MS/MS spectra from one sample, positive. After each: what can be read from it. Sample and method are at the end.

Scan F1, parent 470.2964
  81.0701 ... 1968 C6H9+
  83.0858 ... 435 C6H11+
  87.0443 ... 2209 C4H7O2+
  89.0598 ... 9131 C4H9O2+
  99.0442 ... 7915 C5H7O2+
  99.0805 ... 3181 C6H11O+
  117.0547 ... 1053 C5H9O3+
  133.0861 ... 10000 C6H13O3+
  143.1069 ... 2295 C8H15O2+
  151.0964 ... 423
  177.1122 ... 873 C8H17O4+
  215.1284 ... 2549 C11H19O4+
  231.1592 ... 997 C12H23O4+
  259.1541 ... 672
  303.1798 ... 5083
  453.2690 ... 2046 C21H41O10+ loss of NH3
Assignment: Ion C21H44NO10+, likely [M+NH4]+ of C21H40O10; structure open. Estimated probability 0.90. Retention 380 s.

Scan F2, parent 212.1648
  79.0544 ... 1028 C6H7+
  81.0701 ... 3792 C6H9+
  83.0859 ... 3369 C6H11+
  86.0600 ... 439 C4H8NO+
  88.9528 ... 2097
  91.0541 ... 666 C7H7+
  93.0701 ... 3945 C7H9+
  95.0856 ... 1526 C7H11+
  97.0647 ... 1159 C6H9O+
  100.0758 ... 864 C5H10NO+
  107.0857 ... 2688 C8H11+
  109.1014 ... 367 C8H13+
  111.0809 ... 1354 C7H11O+
  114.0915 ... 686 C6H12NO+ loss of C6H10O
  117.0699 ... 343 C9H9+ loss of C3H13NO2
  121.1014 ... 1304
  133.1012 ... 422 C10H13+ loss of C2H9NO2
  135.1170 ... 1092
  147.9900 ... 901
  149.1329 ... 7778 C11H17+ loss of CH5NO2
  159.1172 ... 2269 C12H15+ loss of 2 H2O + NH3
  166.1593 ... 8237 C11H20N+ loss of CH2O2
  167.1428 ... 1719 C11H19O+ loss of CH3NO
  177.1273 ... 1527 C12H17O+ loss of H2O + NH3
  184.1698 ... 1070 C11H22NO+ loss of CO
  194.1537 ... 755 C12H20NO+ loss of H2O
  195.1379 ... 625 C12H19O2+ loss of NH3
  212.1647 ... 10000 precursor
Assignment: Ion formula C12H22NO2+; adduct and structure open. Estimated probability 1.00. Retention 396 s.

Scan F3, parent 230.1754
  81.0702 ... 555 C6H9+
  83.0858 ... 801 C6H11+
  93.0700 ... 525 C7H9+
  97.0649 ... 414 C6H9O+
  121.1014 ... 443
  149.1327 ... 2216 C11H17+ loss of CH7NO3
  159.1174 ... 408 C12H15+ loss of H9NO3
  166.1594 ... 2993 C11H20N+ loss of CH2O2 + H2O
  167.1435 ... 1274 C11H19O+ loss of CH5NO2
  177.1283 ... 568 C12H17O+ loss of 2 H2O + NH3
  184.1700 ... 635 C11H22NO+ loss of CH2O2
  194.1543 ... 756 C12H20NO+ loss of 2 H2O
  195.1375 ... 729 C12H19O2+ loss of H2O + NH3
  212.1649 ... 10000 C12H22NO2+ loss of H2O
  213.1492 ... 797 C12H21O3+ loss of NH3
Assignment: Ion C12H24NO3+, likely [M+H]+ of C12H23NO3; structure open. Class: Fatty Acyls. Estimated probability 0.98. Retention 396 s.
Possible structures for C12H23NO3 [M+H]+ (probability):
- 21% 12-amino-12-oxododecanoic acid, NC(=O)CCCCCCCCCCC(=O)O (in silico)
- 79% none of these

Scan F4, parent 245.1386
  111.0806 ... 8018 C7H11O+
  125.0962 ... 541 C8H13O+
  153.0912 ... 5869 C9H13O2+ loss of C3H8O3
  181.0861 ... 10000 C10H13O3+ loss of C2H8O2
  213.1123 ... 419 C11H17O4+ loss of CH4O
Assignment: Ion C12H21O5+, likely [M+H]+ of C12H20O5; structure open. Estimated probability 0.92. Retention 397 s.

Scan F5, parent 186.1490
  81.0701 ... 10000 C6H9+
  83.0857 ... 546 C6H11+
  85.0650 ... 2866 C5H9O+
  91.0543 ... 1141 C7H7+ loss of C3H13NO2
  107.0856 ... 673 C8H11+ loss of C2H9NO2
  109.1013 ... 1311 C8H13+ loss of C2H7NO2
  123.1169 ... 3350
  133.1013 ... 3010 C10H13+ loss of 2 H2O + NH3
  151.1120 ... 1847
  169.1225 ... 1096 C10H17O2+ loss of NH3
  186.1490 ... 532 precursor
Assignment: Ion formula C10H20NO2+; adduct and structure open. Estimated probability 1.00. Retention 403 s.

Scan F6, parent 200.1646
  76.9282 ... 263
  79.0545 ... 238 C6H7+
  81.0703 ... 2717 C6H9+
  83.0494 ... 209 C5H7O+
  85.0649 ... 289 C5H9O+
  88.0758 ... 285 C4H10NO+
  88.9684 ... 824
  91.0543 ... 2512 C7H7+
  93.0700 ... 778 C7H9+
  95.0858 ... 699 C7H11+
  97.0325 ... 206
  97.0648 ... 294 C6H9O+
  100.0756 ... 214 C5H10NO+
  105.0699 ... 1648 C8H9+ loss of C3H13NO2
  107.0856 ... 1338 C8H11+ loss of C3H11NO2
  107.9505 ... 244
  109.0650 ... 388 C7H9O+ loss of C4H13NO
  109.1014 ... 2688 C8H13+ loss of C3H9NO2
  123.1170 ... 1562
  125.0024 ... 235
  125.9612 ... 399
  128.9510 ... 3853
  133.1014 ... 4019 C10H13+ loss of CH9NO2
  135.9456 ... 1420
  140.0705 ... 309
  146.9614 ... 2379
  148.1123 ... 437 C10H14N+ loss of CH8O2
  150.1279 ... 465 C10H16N+ loss of CH6O2
  151.1116 ... 2551
  153.9561 ... 451
  158.0804 ... 271
  158.9616 ... 1581
  165.1270 ... 296 C11H17O+ loss of H2O + NH3
  168.1385 ... 2010 C10H18NO+ loss of CH4O
  182.0822 ... 214
  200.1646 ... 10000 precursor
Assignment: Ion formula C11H22NO2+; adduct and structure open. Estimated probability 1.00. Retention 405 s.

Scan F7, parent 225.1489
  81.0702 ... 1892 C6H9+
  83.0857 ... 8164 C6H11+
  93.0700 ... 669 C7H9+
  95.0856 ... 2539 C7H11+
  97.0649 ... 598 C6H9O+
  99.0442 ... 1608 C5H7O2+
  100.1123 ... 1265
  105.0699 ... 1033 C8H9+
  107.0855 ... 1694 C8H11+
  109.0648 ... 460 C7H9O+
  109.1013 ... 2072 C8H13+
  111.0807 ... 453 C7H11O+
  119.0857 ... 3303 C9H11+
  121.1013 ... 5098
  123.0443 ... 627 C7H7O2+
  123.0805 ... 2817 C8H11O+
  123.1168 ... 867
  133.1013 ... 1450 C10H13+ loss of C3H8O3
  135.1169 ... 5630
  137.0965 ... 1299 C9H13O+ loss of C4H8O2
  137.1327 ... 9160 C10H17+ loss of C3H4O3
  141.0548 ... 415 C7H9O3+ loss of C6H12
  141.0911 ... 435 C8H13O2+ loss of C5H8O
  147.1169 ... 713 C11H15+ loss of C2H6O3
  151.1120 ... 2368
  151.1486 ... 471 C11H19+ loss of C2H2O3
  161.1327 ... 10000 C12H17+ loss of CH2O2 + H2O
  165.1283 ... 571 C11H17O+ loss of C2H4O2
  179.1432 ... 9360 C12H19O+ loss of CH2O2
  189.1279 ... 558 C13H17O+ loss of 2 H2O
  207.1381 ... 4893 C13H19O2+ loss of H2O
  225.1489 ... 673 precursor
Assignment: Ion formula C13H21O3+; adduct and structure open. Estimated probability 1.00. Retention 406 s.

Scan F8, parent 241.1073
  79.0545 ... 931 C6H7+
  81.0702 ... 1158 C6H9+
  91.0543 ... 546 C7H7+
  93.0700 ... 1017 C7H9+
  95.0856 ... 569 C7H11+
  105.0699 ... 706 C8H9+
  107.0857 ... 10000 C8H11+
  109.0649 ... 1248 C7H9O+
  109.1013 ... 3062 C8H13+
  111.0442 ... 2546 C6H7O2+
  111.0805 ... 570 C7H11O+
  113.0234 ... 698 C5H5O3+
  117.0701 ... 592 C9H9+
  119.0856 ... 760 C9H11+
  121.1014 ... 1091
  123.0806 ... 814 C8H11O+
  125.0962 ... 1592 C8H13O+
  127.0754 ... 1483 C7H11O2+
  135.0806 ... 8818 C9H11O+
  135.1169 ... 972
  137.0963 ... 4822 C9H13O+
  145.1014 ... 664 C11H13+ loss of CH4O5
  149.1327 ... 1495
  153.0913 ... 2805 C9H13O2+ loss of C3H4O3
  159.1170 ... 3201
  163.0755 ... 3220 C10H11O2+ loss of C2H6O3
  163.1118 ... 1071 C11H15O+ loss of CH2O4
  167.1068 ... 2051 C10H15O2+ loss of C2H2O3
  177.1276 ... 3223
  181.0862 ... 5967 C10H13O3+ loss of C2H4O2
  187.1120 ... 1382
  195.1380 ... 982
  199.0967 ... 679 C10H15O4+ loss of C2H2O
  205.1226 ... 8306
  209.0811 ... 3799 C11H13O4+ loss of CH4O
  223.1329 ... 1029
Assignment: Ion C12H17O5+, likely [M+H]+ of C12H16O5; structure open. Estimated probability 0.93. Retention 407 s.
Possible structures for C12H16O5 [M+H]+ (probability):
- 12% COC(=O)C12CCC(C)(C(=O)OC1=O)C2(C)C (in silico)
- 88% none of these

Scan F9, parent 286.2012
  95.0857 ... 1026 C7H11+
  111.0807 ... 693 C7H11O+
  113.0598 ... 2668 C6H9O2+
  121.1013 ... 4932
  123.0806 ... 6138 C8H11O+
  133.1014 ... 613 C10H13+
  135.1168 ... 1007
  141.0912 ... 1781 C8H13O2+
  147.1173 ... 862 C11H15+
  149.0965 ... 1470 C10H13O+
  159.1171 ... 605 C12H15+
  163.1480 ... 402 C12H19+
  173.1328 ... 549 C13H17+
  175.1118 ... 414 C12H15O+
  177.0913 ... 1659
  187.1484 ... 726 C14H19+ loss of CH9NO4
  189.1273 ... 407 C13H17O+ loss of C2H11NO3
  191.1433 ... 3794 C13H19O+ loss of C2H9NO3
  195.1018 ... 909
  205.1590 ... 1731 C14H21O+ loss of CH7NO3
  209.1540 ... 2054 C13H21O2+ loss of C2H7NO2
  213.1128 ... 453 C11H17O4+ loss of C4H11N
  215.1436 ... 751 C15H19O+ loss of H9NO3
  223.1697 ... 803 C14H23O2+ loss of CH5NO2
  233.1540 ... 10000 C15H21O2+ loss of 2 H2O + NH3
  251.1645 ... 9883 C15H23O3+ loss of H2O + NH3
  269.1750 ... 8906 C15H25O4+ loss of NH3
Assignment: Ion C15H28NO4+, likely [M+NH4]+ of C15H24O4; structure open. Estimated probability 0.96. Retention 419 s.

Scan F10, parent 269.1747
  81.0700 ... 718 C6H9+
  95.0856 ... 2256 C7H11+
  99.0804 ... 785 C6H11O+
  107.0858 ... 1060 C8H11+
  109.1015 ... 965 C8H13+
  111.0805 ... 1026 C7H11O+
  113.0599 ... 3809 C6H9O2+
  119.0857 ... 779 C9H11+
  121.1013 ... 6763
  123.0806 ... 8701 C8H11O+
  133.1012 ... 1548 C10H13+
  135.1168 ... 2371
  141.0914 ... 1846 C8H13O2+
  147.1172 ... 1399 C11H15+
  149.0963 ... 3286 C10H13O+
  151.1116 ... 523
  159.1174 ... 1055 C12H15+
  161.1329 ... 749 C12H17+
  163.1120 ... 549 C11H15O+
  163.1485 ... 1044 C12H19+
  167.1069 ... 556 C10H15O2+
  173.1329 ... 1810 C13H17+ loss of C2H8O4
  175.1125 ... 520 C12H15O+ loss of C3H10O3
  177.0911 ... 2939
  177.1638 ... 801 C13H21+ loss of C2H4O4
  187.1484 ... 1512 C14H19+ loss of CH6O4
  191.1074 ... 1002 C12H15O2+ loss of C3H10O2
  191.1433 ... 5806 C13H19O+ loss of C2H6O3
  195.1019 ... 967 C11H15O3+ loss of C4H10O
  205.1589 ... 2681 C14H21O+ loss of CH2O2 + H2O
  209.1541 ... 2499 C13H21O2+ loss of C2H4O2
  215.1427 ... 1058 C15H19O+ loss of 3 H2O
  223.1693 ... 1029 C14H23O2+ loss of CH2O2
  233.1540 ... 10000 C15H21O2+ loss of 2 H2O
  251.1644 ... 6997 C15H23O3+ loss of H2O
  269.1735 ... 1948 precursor
Assignment: Ion formula C15H25O4+; adduct and structure open. Estimated probability 0.99. May be an in-source fragment of F9. Retention 419 s.

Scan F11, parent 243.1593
  95.0855 ... 1732 C7H11+
  97.0648 ... 596 C6H9O+
  107.0855 ... 907 C8H11+
  109.1012 ... 1814 C8H13+
  115.0754 ... 878 C6H11O2+
  119.0855 ... 497 C9H11+
  121.1012 ... 4211
  123.1168 ... 1116
  137.0961 ... 1065 C9H13O+
  151.1482 ... 6099 C11H19+ loss of C2H4O4
  161.1325 ... 3438 C12H17+ loss of CH6O4
  179.1431 ... 10000 C12H19O+ loss of CH2O2 + H2O
  197.1536 ... 2649 C12H21O2+ loss of CH2O2
  207.1380 ... 1770 C13H19O2+ loss of 2 H2O
  225.1486 ... 2030 C13H21O3+ loss of H2O
  243.1591 ... 2200 precursor
Assignment: Ion formula C13H23O4+; adduct and structure open. Estimated probability 1.00. Retention 420 s.

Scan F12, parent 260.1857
  95.0856 ... 861 C7H11+
  107.0856 ... 578 C8H11+
  109.1013 ... 964 C8H13+
  115.0754 ... 558 C6H11O2+
  121.1012 ... 2524
  123.1168 ... 677
  137.0962 ... 762 C9H13O+
  151.1483 ... 4656 C11H19+
  161.1326 ... 2310 C12H17+ loss of CH9NO4
  179.1431 ... 10000 C12H19O+ loss of CH7NO3
  197.1537 ... 3496 C12H21O2+ loss of CH5NO2
  207.1381 ... 2063 C13H19O2+ loss of 2 H2O + NH3
  225.1488 ... 3525 C13H21O3+ loss of H2O + NH3
  243.1592 ... 9897 C13H23O4+ loss of NH3
Assignment: Ion formula C13H26NO4+; adduct and structure open. Estimated probability 1.00. Retention 421 s.

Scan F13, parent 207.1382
  81.0702 ... 1448 C6H9+
  93.0698 ... 464 C7H9+
  95.0857 ... 4460 C7H11+
  97.0648 ... 324 C6H9O+
  99.0442 ... 970 C5H7O2+
  105.0701 ... 824 C8H9+
  107.0857 ... 1090 C8H11+
  109.0649 ... 632 C7H9O+ loss of C6H10O
  109.1013 ... 2512 C8H13+ loss of C5H6O2
  111.0804 ... 515 C7H11O+ loss of C6H8O
  119.0856 ... 1510 C9H11+ loss of C4H8O2
  121.1013 ... 3225
  123.0808 ... 1333 C8H11O+ loss of C5H8O
  123.1170 ... 2432
  133.0650 ... 333 C9H9O+ loss of C4H10O
  133.1012 ... 1080 C10H13+ loss of C3H6O2
  135.1170 ... 1306
  137.0599 ... 6807 C8H9O2+ loss of C5H10
  137.0961 ... 1533 C9H13O+ loss of C4H6O
  141.0909 ... 411 C8H13O2+ loss of C5H6
  147.1171 ... 914 C11H15+ loss of C2H4O2
  151.0755 ... 985 C9H11O2+ loss of C4H8
  151.1118 ... 530
  151.1483 ... 2524 C11H19+ loss of C2O2
  155.0706 ... 1345
  161.1327 ... 4001 C12H17+ loss of CH2O2
  165.1278 ... 339 C11H17O+ loss of C2H2O
  177.0889 ... 669
  179.1432 ... 7837 C12H19O+ loss of CO
  189.1276 ... 1865 C13H17O+ loss of H2O
  207.1383 ... 10000 precursor
Assignment: Ion formula C13H19O2+; adduct and structure open. Estimated probability 1.00. May be an in-source fragment of F11. Retention 421 s.

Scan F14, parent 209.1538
  81.0702 ... 468 C6H9+
  83.0858 ... 1445 C6H11+
  84.9599 ... 2690
  93.0700 ... 622 C7H9+
  95.0493 ... 521 C6H7O+
  107.0857 ... 3196 C8H11+
  109.0649 ... 1287 C7H9O+
  109.1013 ... 1255 C8H13+
  121.1013 ... 1004
  123.0806 ... 641 C8H11O+ loss of C5H10O
  123.1170 ... 3010
  125.0959 ... 908 C8H13O+ loss of C5H8O
  133.1012 ... 947 C10H13+ loss of C3H8O2
  135.1169 ... 828
  143.9970 ... 581
  149.0961 ... 486 C10H13O+ loss of C3H8O
  149.1329 ... 858 C11H17+ loss of C2H4O2
  151.1120 ... 9941
  153.0912 ... 860 C9H13O2+ loss of C4H8
  163.1485 ... 1158 C12H19+ loss of CH2O2
  173.1327 ... 715 C13H17+ loss of 2 H2O
  191.1433 ... 958 C13H19O+ loss of H2O
  209.1539 ... 10000 precursor
Assignment: Ion formula C13H21O2+; adduct and structure open. Estimated probability 1.00. Retention 423 s.

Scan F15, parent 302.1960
  95.0855 ... 573 C7H11+
  97.0649 ... 10000 C6H9O+
  109.1012 ... 456 C8H13+
  111.0801 ... 501 C7H11O+
  113.0598 ... 402 C6H9O2+
  119.0857 ... 487 C9H11+
  121.1014 ... 1663
  123.0802 ... 770 C8H11O+
  129.0912 ... 4478 C7H13O2+
  133.1015 ... 568 C10H13+
  149.0963 ... 625 C10H13O+
  161.1333 ... 1018 C12H17+
  165.1278 ... 1179 C11H17O+
  167.1069 ... 784 C10H15O2+
  169.0862 ... 548 C9H13O3+
  179.1434 ... 1180 C12H19O+
  181.1224 ... 900 C11H17O2+
  189.1277 ... 1542 C13H17O+
  196.1415 ... 452
  207.1383 ... 3115 C13H19O2+ loss of C2H9NO3
  217.1234 ... 418 C14H17O2+ loss of CH11NO3
  221.1546 ... 1025 C14H21O2+ loss of CH7NO3
  225.1489 ... 9722 C13H21O3+ loss of C2H7NO2
  239.1649 ... 1448 C14H23O3+ loss of CH5NO2
  242.1471 ... 625
  249.1487 ... 659 C15H21O3+ loss of 2 H2O + NH3
  253.1434 ... 416 C14H21O4+ loss of CH7NO
  256.1629 ... 1122
  267.1590 ... 1359 C15H23O4+ loss of H2O + NH3
  285.1700 ... 1718 C15H25O5+ loss of NH3
Assignment: Ion formula C15H28NO5+; adduct and structure open. Estimated probability 0.98. Retention 425 s.

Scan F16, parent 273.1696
  83.0856 ... 649 C6H11+
  107.0855 ... 1249 C8H11+
  109.1012 ... 693 C8H13+
  111.0804 ... 639 C7H11O+
  121.1012 ... 475
  123.1168 ... 925
  125.0961 ... 544 C8H13O+
  133.1012 ... 1042 C10H13+
  151.1118 ... 2052
  153.0911 ... 1444 C9H13O2+
  163.1118 ... 461 C11H15O+
  163.1482 ... 1061 C12H19+
  169.1224 ... 1801 C10H17O2+
  173.1326 ... 1261 C13H17+
  181.0859 ... 762
  191.1431 ... 1230 C13H19O+ loss of CH6O4
  197.1173 ... 895 C11H17O3+ loss of C3H8O2
  209.1537 ... 5918 C13H21O2+ loss of CH2O2 + H2O
  219.1382 ... 1304 C14H19O2+ loss of 3 H2O
  227.1644 ... 653 C13H23O3+ loss of CH2O2
  237.1486 ... 10000 C14H21O3+ loss of 2 H2O
  255.1591 ... 1087 C14H23O4+ loss of H2O
Assignment: Ion C14H25O5+, likely [M+H]+ of C14H24O5; structure open. Estimated probability 0.87. Retention 441 s.

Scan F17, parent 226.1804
  79.0545 ... 1876 C6H7+
  81.0702 ... 4856 C6H9+
  83.0857 ... 2100 C6H11+
  84.9598 ... 3706
  85.0647 ... 577 C5H9O+
  86.0602 ... 574 C4H8NO+
  91.0542 ... 825 C7H7+
  93.0700 ... 4744 C7H9+
  95.0856 ... 2783 C7H11+
  97.0649 ... 889 C6H9O+
  97.1015 ... 1478 C7H13+
  100.0756 ... 850 C5H10NO+
  102.9704 ... 866
  105.0700 ... 662 C8H9+
  107.0857 ... 2908 C8H11+
  109.1014 ... 1058 C8H13+
  111.0806 ... 950 C7H11O+
  114.0914 ... 1005 C6H12NO+
  117.0700 ... 839 C9H9+
  121.1012 ... 2275
  124.1121 ... 629 C8H14N+
  131.0854 ... 1207 C10H11+ loss of C3H13NO2
  133.1013 ... 1066 C10H13+ loss of C3H11NO2
  135.1170 ... 2170
  143.9970 ... 2019
  149.1327 ... 2620 C11H17+ loss of C2H7NO2
  159.1171 ... 2666 C12H15+ loss of CH9NO2
  162.0076 ... 4785
  163.1483 ... 2332 C12H19+ loss of CH5NO2
  173.1326 ... 620 C13H17+ loss of 2 H2O + NH3
  177.1277 ... 1804 C12H17O+ loss of CH7NO
  180.1749 ... 6270 C12H22N+ loss of CH2O2
  181.1583 ... 1174 C12H21O+ loss of CH3NO
  198.1855 ... 988 C12H24NO+ loss of CO
  208.1696 ... 983 C13H22NO+ loss of H2O
  226.1805 ... 10000 precursor
Assignment: Ion formula C13H24NO2+; adduct and structure open. Estimated probability 1.00. Retention 442 s.
Possible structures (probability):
- 7% 13-amino-13-oxotridecanoic acid, NC(=O)CCCCCCCCCCCC(=O)O as [M+H-H2O]+ (in silico)
- 4% 12-cyanododecanoic acid, N#CCCCCCCCCCCCC(=O)O as [M+H]+
- 89% none of these

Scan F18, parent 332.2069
  81.0701 ... 649 C6H9+
  109.0649 ... 1981 C7H9O+
  111.0806 ... 488 C7H11O+
  113.0598 ... 1760 C6H9O2+
  121.1013 ... 647
  127.0755 ... 723 C7H11O2+
  135.0807 ... 545 C9H11O+
  137.0595 ... 556 C8H9O2+
  141.0911 ... 1812 C8H13O2+
  149.1324 ... 538 C11H17+
  155.0711 ... 564 C8H11O3+
  159.1173 ... 697 C12H15+
  173.1326 ... 961 C13H17+
  177.1274 ... 1630 C12H17O+
  187.0966 ... 632 C9H15O4+
  191.1431 ... 1837 C13H19O+
  195.1010 ... 525
  195.1383 ... 1782 C12H19O2+
  201.1279 ... 1617 C14H17O+
  209.1538 ... 1108 C13H21O2+
  219.1384 ... 9731 C14H19O2+
  223.1694 ... 1366 C14H23O2+
  229.1228 ... 1949 C15H17O2+
  233.1540 ... 2034 C15H21O2+ loss of CH9NO4
  237.1488 ... 4065 C14H21O3+ loss of C2H9NO3
  247.1331 ... 5088 C15H19O3+ loss of CH11NO3
  251.1643 ... 8506 C15H23O3+ loss of CH7NO3
  255.1591 ... 1304 C14H23O4+ loss of C2H7NO2
  265.1435 ... 8413 C15H21O4+ loss of CH9NO2
  269.1744 ... 565 C15H25O4+ loss of CH5NO2
  279.1591 ... 3311 C16H23O4+ loss of 2 H2O + NH3
  283.1539 ... 2568 C15H23O5+ loss of CH7NO
  297.1695 ... 10000 C16H25O5+ loss of H2O + NH3
  309.0636 ... 807
  315.1805 ... 7656 C16H27O6+ loss of NH3
  327.0759 ... 755
Assignment: Ion C16H30NO6+, likely [M+NH4]+ of C16H26O6; structure open. Estimated probability 0.99. Retention 444 s.

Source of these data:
Source given for the study: environmental samples
Mass spectrometer: Q Exactive
Sample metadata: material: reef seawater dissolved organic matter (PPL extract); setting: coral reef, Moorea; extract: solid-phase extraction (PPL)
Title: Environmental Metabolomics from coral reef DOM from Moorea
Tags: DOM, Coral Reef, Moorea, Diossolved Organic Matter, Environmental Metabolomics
